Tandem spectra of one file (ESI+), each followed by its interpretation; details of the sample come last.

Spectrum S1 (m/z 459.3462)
m=81.070 h=9 C6H9+
m=95.085 h=20 C7H11+
m=107.085 h=12 C8H11+
m=109.101 h=16 C8H13+
m=119.085 h=23 C9H11+
m=121.101 h=12
m=133.101 h=9 C10H13+
m=135.116 h=8
m=147.117 h=12 C11H15+
m=149.096 h=100 C10H13O+
m=149.132 h=8 C11H17+
m=161.132 h=8 C12H17+
m=175.111 h=33 C12H15O+
m=189.127 h=82 C13H17O+
m=189.163 h=8 C14H21+
m=203.143 h=23 C14H19O+
m=441.337 h=11
m=459.346 h=25 C29H47O4+ (precursor)
Identity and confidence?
Best ion formula, uncertain: C29H47O4+. RT 5.6 min.

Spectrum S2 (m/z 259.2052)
m=55.055 h=20 C4H7+
m=69.070 h=37 C5H9+
m=81.070 h=24 C6H9+
m=83.086 h=30 C6H11+
m=95.085 h=32 C7H11+
m=97.101 h=22 C7H13+
m=105.070 h=40 C8H9+
m=119.085 h=20 C9H11+
m=131.085 h=22 C10H11+
m=133.101 h=23 C10H13+
m=143.085 h=27 C11H11+
m=145.101 h=22 C11H13+
m=147.117 h=44 C11H15+
m=161.132 h=47 C12H17+ loss of C6H10O
m=173.132 h=31 C13H17+ loss of C5H10O
m=185.132 h=24 C14H17+ loss of C4H10O
m=241.195 h=42 C18H25+ loss of H2O
m=259.205 h=100 C18H27O+ (precursor)
Which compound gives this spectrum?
Composition C18H27O+; not identified further. Class: Fatty Acyls. RT 5.6 min.

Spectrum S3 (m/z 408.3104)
m=95.086 h=3
m=107.086 h=5 C8H11+
m=133.101 h=3
m=145.101 h=3
m=147.117 h=3
m=159.116 h=6 C12H15+
m=161.132 h=3
m=213.164 h=4 C16H21+
m=227.179 h=3
m=267.211 h=3
m=285.221 h=3
m=319.242 h=8 C24H31+ loss of H11NO4
m=337.252 h=40 C24H33O+ loss of H9NO3
m=355.263 h=100 C24H35O2+ loss of 2 H2O + NH3
m=373.274 h=39 C24H37O3+ loss of H2O + NH3
m=408.310 h=6 C24H42NO4+ (precursor)
Best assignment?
Composition C24H42NO4+; not identified further. Class: Steroids and steroid derivatives. RT 5.8 min.

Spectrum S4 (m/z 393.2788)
m=69.070 h=8 C5H9+
m=81.070 h=6 C6H9+
m=109.101 h=4 C8H13+
m=113.096 h=6 C7H13O+
m=155.085 h=9 C12H11+
m=157.101 h=62 C12H13+
m=159.117 h=5 C12H15+
m=171.116 h=3 C13H15+
m=183.117 h=4 C14H15+
m=197.132 h=6 C15H17+
m=209.133 h=5 C16H17+
m=223.148 h=4 C17H19+
m=249.163 h=41 C19H21+
m=251.179 h=4 C19H23+
m=267.174 h=13 C19H23O+
m=279.209 h=4
m=375.268 h=5 C27H35O+ loss of H2O
m=393.279 h=100 C27H37O2+ (precursor)
What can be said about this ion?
Composition C27H37O2+; not identified further. RT 5.5 min.

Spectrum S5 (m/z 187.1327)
m=59.050 h=4
m=67.055 h=59 C5H7+
m=81.070 h=6 C6H9+
m=83.086 h=6 C6H11+
m=91.054 h=4
m=93.070 h=3
m=95.085 h=7 C7H11+ loss of C3H8O3
m=109.101 h=100 C8H13+ loss of C2H6O3
m=111.080 h=3
m=119.085 h=7 C9H11+ loss of CH8O3
m=137.096 h=4 C9H13O+ loss of CH6O2
m=145.101 h=6
m=155.106 h=6 C9H15O2+ loss of CH4O
m=173.117 h=21 C9H17O3+ loss of CH2
Which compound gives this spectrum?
Ion C10H19O3+, likely [M+H]+ of C10H18O3; structure open. RT 5.8 min.
Candidates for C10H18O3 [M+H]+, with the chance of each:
Methyl 9-oxononanoate, COC(=O)CCCCCCCC=O: 0.22
other: 0.78

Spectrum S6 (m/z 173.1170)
m=55.055 h=5 C4H7+
m=59.050 h=5 C3H7O+
m=67.055 h=81 C5H7+
m=81.070 h=11 C6H9+ loss of C3H8O3
m=83.086 h=8 C6H11+ loss of C3H6O3
m=85.065 h=3
m=91.054 h=7 C7H7+ loss of C2H10O3
m=93.070 h=4
m=95.085 h=7 C7H11+ loss of C2H6O3
m=98.984 h=10
m=109.101 h=100 C8H13+ loss of CH2O2 + H2O
m=117.070 h=11
m=119.085 h=8 C9H11+ loss of 3 H2O
m=131.085 h=39
m=137.096 h=4
m=145.101 h=9
m=155.106 h=3
m=173.117 h=9 C9H17O3+ (precursor)
What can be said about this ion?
Ion C9H17O3+, likely [M+H]+ of C9H16O3; structure open. RT 5.7 min.

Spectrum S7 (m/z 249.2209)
m=67.055 h=40 C5H7+
m=69.070 h=13 C5H9+
m=79.054 h=15 C6H7+
m=81.070 h=48 C6H9+
m=93.070 h=27 C7H9+
m=95.085 h=54 C7H11+
m=107.085 h=17 C8H11+
m=109.101 h=30 C8H13+
m=119.085 h=15 C9H11+
m=121.101 h=26
m=123.117 h=16 C9H15+
m=133.101 h=15 C10H13+
m=135.117 h=19
m=137.096 h=37 C9H13O+
m=147.117 h=14 C11H15+
m=149.132 h=12 C11H17+
m=231.210 h=26 C17H27+ loss of H2O
m=249.221 h=100 C17H29O+ (precursor)
Identity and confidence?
Composition C17H29O+; not identified further. RT 5.6 min.

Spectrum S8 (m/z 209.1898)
m=55.055 h=30 C4H7+
m=67.055 h=41 C5H7+
m=69.070 h=81 C5H9+
m=79.054 h=16 C6H7+
m=81.070 h=69 C6H9+
m=83.086 h=44 C6H11+
m=93.070 h=43 C7H9+
m=95.085 h=92 C7H11+
m=97.065 h=23 C6H9O+
m=97.101 h=35 C7H13+
m=107.085 h=43 C8H11+
m=109.101 h=51 C8H13+
m=111.117 h=22 C8H15+ loss of C6H10O
m=121.101 h=50
m=135.117 h=62
m=149.132 h=45 C11H17+ loss of C3H8O
m=191.179 h=83 C14H23+ loss of H2O
m=209.190 h=100 C14H25O+ (precursor)
What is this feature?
Composition C14H25O+; not identified further. Class: Fatty Acyls. RT 5.7 min.

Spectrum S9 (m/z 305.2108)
m=67.055 h=30 C5H7+
m=79.054 h=38 C6H7+
m=81.070 h=95 C6H9+
m=93.070 h=45 C7H9+
m=95.085 h=36 C7H11+
m=97.101 h=32 C7H13+
m=107.085 h=49 C8H11+
m=109.065 h=29 C7H9O+
m=119.085 h=78 C9H11+
m=121.101 h=32
m=125.096 h=35 C8H13O+
m=131.085 h=37 C10H11+
m=135.080 h=62 C9H11O+
m=145.101 h=58 C11H13+
m=147.080 h=51 C10H11O+
m=159.117 h=30 C12H15+
m=273.185 h=89 C18H25O2+ loss of CH4O
m=305.212 h=100 C19H29O3+ (precursor)
Identity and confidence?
Composition C19H29O3+; not identified further. RT 5.7 min.

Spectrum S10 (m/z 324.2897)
m=55.055 h=3
m=62.060 h=100 C2H8NO+
m=67.055 h=6 C5H7+
m=69.070 h=4
m=81.070 h=12 C6H9+
m=95.085 h=10 C7H11+
m=109.101 h=4 C8H13+
m=306.279 h=4
m=307.264 h=3
m=324.294 h=11
Which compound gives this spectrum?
[M+H]+ of NAE 18:2, C20H37NO2. RT 5.8 min.

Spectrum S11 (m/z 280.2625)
m=67.054 h=78 C5H7+
m=68.058 h=23
m=69.070 h=26 C5H9+
m=79.054 h=15 C6H7+
m=81.070 h=100 C6H9+
m=82.073 h=45
m=93.070 h=21 C7H9+
m=95.085 h=85 C7H11+
m=96.089 h=47
m=107.085 h=16 C8H11+
m=109.101 h=38 C8H13+
m=110.104 h=26
m=121.101 h=15
m=123.117 h=19 C9H15+
m=124.120 h=18
m=138.136 h=16
m=262.225 h=24
m=280.264 h=72 C18H34NO+ (precursor)
Which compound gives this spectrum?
Composition C18H34NO+; not identified further. RT 5.6 min.

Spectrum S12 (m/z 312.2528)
m=67.055 h=14 C5H7+
m=69.070 h=9 C5H9+
m=79.054 h=9 C6H7+
m=81.070 h=16 C6H9+
m=83.086 h=9 C6H11+
m=93.070 h=15 C7H9+
m=95.085 h=9 C7H11+
m=97.101 h=8 C7H13+
m=107.085 h=9 C8H11+
m=109.101 h=9 C8H13+
m=125.096 h=10 C8H13O+
m=140.143 h=11 C9H18N+
m=189.112 h=7
m=274.217 h=7
m=277.216 h=11 C18H29O2+ loss of H2O + NH3
m=292.227 h=18
m=294.242 h=100 C18H32NO2+ loss of H2O
m=312.253 h=27 C18H34NO3+ (precursor)
Best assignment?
Composition C18H34NO3+; not identified further. RT 5.6 min.

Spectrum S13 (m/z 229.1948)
m=81.070 h=8 C6H9+
m=93.070 h=5 C7H9+
m=95.085 h=9 C7H11+
m=105.070 h=6 C8H9+
m=107.085 h=7 C8H11+
m=109.101 h=4 C8H13+
m=119.085 h=8 C9H11+
m=121.101 h=9
m=131.085 h=4 C10H11+ loss of C7H14
m=133.101 h=11 C10H13+ loss of C7H12
m=135.117 h=10
m=145.101 h=6 C11H13+ loss of C6H12
m=147.117 h=9 C11H15+ loss of C6H10
m=149.132 h=4 C11H17+ loss of C6H8
m=159.117 h=9 C12H15+ loss of C5H10
m=173.132 h=12 C13H17+ loss of C4H8
m=187.148 h=7 C14H19+ loss of C3H6
m=229.195 h=100 C17H25+ (precursor)
Annotation?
Composition C17H25+; not identified further. RT 5.8 min.

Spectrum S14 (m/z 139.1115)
m=55.018 h=6 C3H3O+ loss of C6H12
m=55.055 h=28 C4H7+ loss of C5H8O
m=56.965 h=6
m=57.034 h=11 C3H5O+ loss of C6H10
m=67.054 h=13 C5H7+ loss of C4H8O
m=69.034 h=7 C4H5O+ loss of C5H10
m=69.070 h=17 C5H9+ loss of C4H6O
m=71.049 h=10 C4H7O+ loss of C5H8
m=71.086 h=5 C5H11+ loss of C4H4O
m=79.054 h=30 C6H7+ loss of C3H8O
m=81.070 h=9 C6H9+ loss of C3H6O
m=83.049 h=100 C5H7O+ loss of C4H8
m=83.086 h=4 C6H11+ loss of C3H4O
m=93.070 h=35 C7H9+ loss of C2H6O
m=95.085 h=16 C7H11+ loss of C2H4O
m=97.065 h=15 C6H9O+ loss of C3H6
m=121.101 h=11
m=139.112 h=49 C9H15O+ (precursor)
Identity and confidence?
Composition C9H15O+; not identified further. RT 5.7 min.

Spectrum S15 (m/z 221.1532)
m=81.070 h=16 C6H9+
m=93.070 h=17 C7H9+
m=95.085 h=9 C7H11+
m=105.070 h=17 C8H9+
m=107.085 h=35 C8H11+
m=119.085 h=21 C9H11+
m=121.101 h=8
m=133.101 h=11 C10H13+ loss of C4H8O2
m=147.080 h=7 C10H11O+ loss of C4H10O
m=159.117 h=19 C12H15+ loss of C2H6O2
m=161.096 h=7 C11H13O+ loss of C3H8O
m=161.132 h=100 C12H17+ loss of C2H4O2
m=165.091 h=11 C10H13O2+ loss of C4H8
m=175.112 h=6 C12H15O+ loss of C2H6O
m=175.148 h=18 C13H19+ loss of CH2O2
m=185.132 h=19 C14H17+ loss of 2 H2O
m=203.143 h=38 C14H19O+ loss of H2O
m=221.153 h=75 C14H21O2+ (precursor)
Which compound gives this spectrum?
Level 3: related to the [M+H-H2O]+ ion of Walleminone, C=C1CC(O)C(O)C(C)C(=O)CC2C1CC2(C)C, with -CH2 (-14.0157 Da). Ion formula C14H21O2+. Treat the relationship as a lead only. RT 5.8 min.

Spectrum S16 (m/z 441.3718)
m=81.070 h=38 C6H9+
m=95.085 h=67 C7H11+
m=107.085 h=34 C8H11+
m=109.101 h=58 C8H13+
m=119.085 h=33 C9H11+
m=121.101 h=41
m=123.117 h=33 C9H15+
m=133.101 h=28 C10H13+
m=135.117 h=44
m=147.117 h=33 C11H15+
m=149.096 h=100 C10H13O+
m=149.132 h=28 C11H17+
m=159.117 h=23 C12H15+
m=161.132 h=25 C12H17+
m=165.091 h=26 C10H13O2+
m=189.127 h=58 C13H17O+
m=189.163 h=28 C14H21+
m=191.179 h=28 C14H23+
Identity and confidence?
Ion C30H49O2+, likely [M+H]+ of C30H48O2; structure open. RT 5.6 min.
Candidates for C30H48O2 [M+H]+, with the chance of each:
allobetulone, CC1(C)CCC23CCC4(C)C(CCC5C6(C)CCC(=O)C(C)(C)C6CCC54C)C2C1OC3: 0.08
Canophyllal, CC1C(=O)CCC2C1(C)CCC1C2(C)CCC2(C)C3CC(C)(C)CCC3(C=O)CCC12C: 0.06
other: 0.86

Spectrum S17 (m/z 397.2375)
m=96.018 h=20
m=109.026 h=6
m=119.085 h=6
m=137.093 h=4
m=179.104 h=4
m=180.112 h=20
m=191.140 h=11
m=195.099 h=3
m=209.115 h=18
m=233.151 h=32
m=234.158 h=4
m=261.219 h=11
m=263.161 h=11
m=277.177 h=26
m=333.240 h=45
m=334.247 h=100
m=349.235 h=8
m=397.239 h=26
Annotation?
Not annotated. RT 5.6 min.

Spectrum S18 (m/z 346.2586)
m=55.055 h=24 C4H7+
m=67.055 h=26 C5H7+
m=71.086 h=72 C5H11+
m=81.070 h=35 C6H9+
m=83.086 h=35 C6H11+
m=93.070 h=29 C7H9+
m=95.085 h=26 C7H11+
m=97.101 h=79 C7H13+
m=99.080 h=70 C6H11O+
m=125.096 h=83 C8H13O+
m=130.065 h=64
m=131.069 h=36
m=156.081 h=47 C11H10N+
m=157.084 h=44
m=161.132 h=24 C12H17+
m=175.095 h=24
m=189.112 h=100 C9H17O4+
m=277.216 h=61
What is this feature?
Composition C18H36NO5+; not identified further. RT 5.9 min.

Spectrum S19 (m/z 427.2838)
m=81.070 h=18 C6H9+
m=99.044 h=38 C5H7O2+
m=105.070 h=18 C8H9+
m=107.085 h=18 C8H11+
m=121.101 h=16
m=127.039 h=36 C6H7O3+
m=135.117 h=17
m=143.085 h=14 C11H11+
m=145.049 h=14 C6H9O4+
m=147.117 h=15 C11H15+
m=157.101 h=16 C12H13+
m=159.117 h=26 C12H15+
m=161.132 h=41 C12H17+
m=215.179 h=33 C16H23+
m=253.195 h=100 C19H25+
m=283.242 h=16 C21H31+
m=409.272 h=25
m=427.284 h=31 C27H39O4+ (precursor)
Best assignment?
Composition C27H39O4+; not identified further. Class: Steroids and steroid derivatives. RT 5.8 min.

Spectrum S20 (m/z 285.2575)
m=81.070 h=20 C6H9+
m=93.070 h=8 C7H9+
m=95.085 h=26 C7H11+
m=107.085 h=11 C8H11+
m=109.101 h=21 C8H13+
m=121.101 h=18
m=123.117 h=13 C9H15+
m=133.101 h=8 C10H13+
m=135.117 h=29
m=147.117 h=15 C11H15+
m=149.132 h=25 C11H17+
m=161.132 h=21 C12H17+
m=163.148 h=12 C12H19+
m=175.148 h=26 C13H19+
m=189.163 h=25 C14H21+ loss of C7H12
m=203.179 h=19 C15H23+ loss of C6H10
m=229.195 h=7 C17H25+ loss of C4H8
m=285.257 h=100 C21H33+ (precursor)
What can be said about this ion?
Composition C21H33+; not identified further. Class: Steroids and steroid derivatives. RT 5.8 min.
Candidates, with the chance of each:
pregnanediol, CC(O)C1CCC2C3CCC4CC(O)CCC4(C)C3CCC12C as [M+H-2H2O]+: 0.46
5alpha-pregnene-3beta-ol, C=CC1CCC2C3CCC4CC(O)CCC4(C)C3CCC12C as [M+H-H2O]+: 0.04
other: 0.50

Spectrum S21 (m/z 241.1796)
m=67.055 h=18 C5H7+
m=69.070 h=4
m=71.049 h=100 C4H7O+
m=79.054 h=8 C6H7+
m=81.070 h=36 C6H9+
m=85.065 h=7 C5H9O+
m=91.054 h=6 C7H7+
m=93.070 h=23 C7H9+
m=95.085 h=20 C7H11+
m=97.065 h=4 C6H9O+
m=107.085 h=9 C8H11+
m=117.070 h=8 C9H9+
m=131.085 h=9 C10H11+
m=133.101 h=12
m=135.117 h=21
m=149.132 h=13 C11H17+ loss of C3H8O3
m=159.117 h=27 C12H15+ loss of C2H10O3
m=177.127 h=12 C12H17O+ loss of C2H8O2
What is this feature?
Ion C14H25O3+, likely [M+H]+ of C14H24O3; structure open. RT 5.8 min.
Candidates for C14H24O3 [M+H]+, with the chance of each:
methyl 12-methoxydodeca-9,11-dienoate, COC=CC=CCCCCCCCC(=O)OC: 0.21
other: 0.79

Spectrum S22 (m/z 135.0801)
m=79.054 h=5 C6H7+ loss of C3H4O
m=91.054 h=11 C7H7+ loss of C2H4O
m=105.070 h=11 C8H9+ loss of CH2O
m=107.085 h=100 C8H11+ loss of CO
m=109.065 h=8 C7H9O+ loss of C2H2
m=135.080 h=11 C9H11O+ (precursor)
What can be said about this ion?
Composition C9H11O+; not identified further. Class: Benzene and substituted derivatives. RT 5.6 min.

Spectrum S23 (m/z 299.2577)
m=55.055 h=7 C4H7+
m=57.034 h=18 C3H5O+
m=57.070 h=60 C4H9+
m=67.054 h=12 C5H7+
m=69.070 h=15 C5H9+
m=71.086 h=47 C5H11+
m=81.070 h=21 C6H9+
m=83.086 h=13 C6H11+
m=85.101 h=29 C6H13+
m=95.085 h=32 C7H11+
m=97.101 h=9 C7H13+
m=103.075 h=4 C5H11O2+
m=109.101 h=15 C8H13+
m=123.117 h=8 C9H15+
m=225.221 h=5 C15H29O+ loss of C3H6O2
m=243.232 h=7 C15H31O2+ loss of C3H4O
m=281.227 h=5
m=299.259 h=100 C18H35O3+ (precursor)
Best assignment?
Composition C18H35O3+; not identified further. Class: Glycerolipids. RT 5.9 min.

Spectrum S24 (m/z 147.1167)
m=55.055 h=4 C4H7+ loss of C7H8
m=64.928 h=2
m=67.055 h=6 C5H7+ loss of C6H8
m=69.070 h=3 C5H9+ loss of C6H6
m=79.054 h=5 C6H7+ loss of C5H8
m=81.070 h=4 C6H9+ loss of C5H6
m=91.054 h=24 C7H7+ loss of C4H8
m=93.070 h=4 C7H9+ loss of C4H6
m=105.070 h=65 C8H9+ loss of C3H6
m=119.085 h=48 C9H11+ loss of C2H4
m=123.964 h=13
m=124.015 h=8
m=145.101 h=4
m=147.117 h=100 C11H15+ (precursor)
Best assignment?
Composition C11H15+; not identified further. RT 5.8 min.

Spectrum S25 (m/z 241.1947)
m=57.070 h=3 C4H9+
m=69.070 h=4 C5H9+
m=81.070 h=3 C6H9+
m=105.070 h=3 C8H9+
m=117.070 h=11 C9H9+
m=129.070 h=11 C10H9+
m=131.085 h=12 C10H11+
m=143.085 h=12 C11H11+ loss of C7H14
m=145.101 h=3 C11H13+ loss of C7H12
m=147.117 h=6 C11H15+ loss of C7H10
m=157.101 h=11 C12H13+ loss of C6H12
m=159.117 h=7 C12H15+ loss of C6H10
m=161.132 h=5 C12H17+ loss of C6H8
m=171.117 h=20 C13H15+ loss of C5H10
m=173.132 h=28 C13H17+ loss of C5H8
m=185.132 h=27 C14H17+ loss of C4H8
m=199.148 h=24 C15H19+ loss of C3H6
m=241.195 h=100 C18H25+ (precursor)
Best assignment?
Composition C18H25+; not identified further. RT 5.6 min.

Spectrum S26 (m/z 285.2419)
m=57.034 h=10 C3H5O+
m=57.070 h=37 C4H9+
m=67.055 h=8 C5H7+
m=69.070 h=10 C5H9+
m=71.086 h=31 C5H11+
m=81.034 h=4 C5H5O+
m=81.070 h=17 C6H9+
m=83.086 h=7 C6H11+
m=85.101 h=19 C6H13+
m=95.085 h=21 C7H11+
m=97.101 h=6 C7H13+
m=109.101 h=11 C8H13+
m=121.101 h=3
m=123.117 h=4 C9H15+
m=147.117 h=4 C11H15+
m=193.122 h=6
m=211.206 h=5 C14H27O+ loss of C3H6O2
m=285.242 h=100 C17H33O3+ (precursor)
What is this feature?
Composition C17H33O3+; not identified further. Class: Glycerolipids. RT 5.7 min.

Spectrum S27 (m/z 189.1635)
m=69.070 h=3 C5H9+
m=79.054 h=3 C6H7+
m=81.070 h=13 C6H9+
m=91.054 h=6 C7H7+ loss of C7H14
m=93.070 h=12 C7H9+ loss of C7H12
m=95.085 h=23 C7H11+ loss of C7H10
m=97.101 h=3 C7H13+ loss of C7H8
m=105.070 h=9 C8H9+ loss of C6H12
m=107.085 h=17 C8H11+ loss of C6H10
m=109.101 h=7 C8H13+ loss of C6H8
m=119.085 h=17 C9H11+ loss of C5H10
m=121.101 h=5
m=133.101 h=25 C10H13+ loss of C4H8
m=145.101 h=4 C11H13+ loss of C3H8
m=147.117 h=14 C11H15+ loss of C3H6
m=161.133 h=7 C12H17+ loss of C2H4
m=171.116 h=3
m=189.164 h=100 C14H21+ (precursor)
Best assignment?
Composition C14H21+; not identified further. RT 5.7 min.

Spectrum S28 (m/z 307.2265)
m=67.055 h=26 C5H7+
m=79.054 h=21 C6H7+
m=81.070 h=27 C6H9+
m=93.070 h=27 C7H9+
m=95.086 h=40 C7H11+
m=97.101 h=28 C7H13+
m=107.085 h=54 C8H11+
m=119.085 h=20 C9H11+
m=121.101 h=18
m=125.096 h=39 C8H13O+
m=133.101 h=19 C10H13+
m=135.117 h=20
m=145.101 h=20 C11H13+
m=149.096 h=59 C10H13O+
m=159.117 h=24 C12H15+
m=203.128 h=30
m=275.200 h=100 C18H27O2+ loss of CH4O
m=307.226 h=72 C19H31O3+ (precursor)
Identity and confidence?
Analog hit: FA 18:2;O3 | [M+H-2H2O]+ | delta +14.0157 | +CH2. That gives C19H31O3+. The formula is firmer than the structure. RT 5.7 min.

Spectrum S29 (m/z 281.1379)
m=55.055 h=4
m=57.034 h=16 C3H5O+
m=61.029 h=13 C2H5O2+
m=69.034 h=38 C4H5O+
m=73.029 h=3
m=81.034 h=6 C5H5O+
m=83.049 h=14 C5H7O+
m=85.028 h=16 C4H5O2+
m=91.039 h=12 C3H7O3+
m=99.044 h=4
m=107.085 h=51 C8H11+
m=111.044 h=12 C6H7O2+
m=119.085 h=8 C9H11+
m=129.054 h=12 C6H9O3+
m=135.080 h=100 C9H11O+
m=147.065 h=7 C6H11O4+
Best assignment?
Composition C15H21O5+; not identified further. RT 5.6 min.
Candidates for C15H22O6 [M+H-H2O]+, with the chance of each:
Cc1ccc(C2OC(CO)C(O)C(C(O)CO)O2)cc1C: 0.27
Cc1ccc(C2OCC(O)C(C(O)C(O)CO)O2)cc1C: 0.09
Cc1ccc(C2OCC(O)C(C(O)C(O)CO)O2)c(C)c1: 0.07
other: 0.57

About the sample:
Source given for the study: environmental samples
Instrument: Q Exactive
Method: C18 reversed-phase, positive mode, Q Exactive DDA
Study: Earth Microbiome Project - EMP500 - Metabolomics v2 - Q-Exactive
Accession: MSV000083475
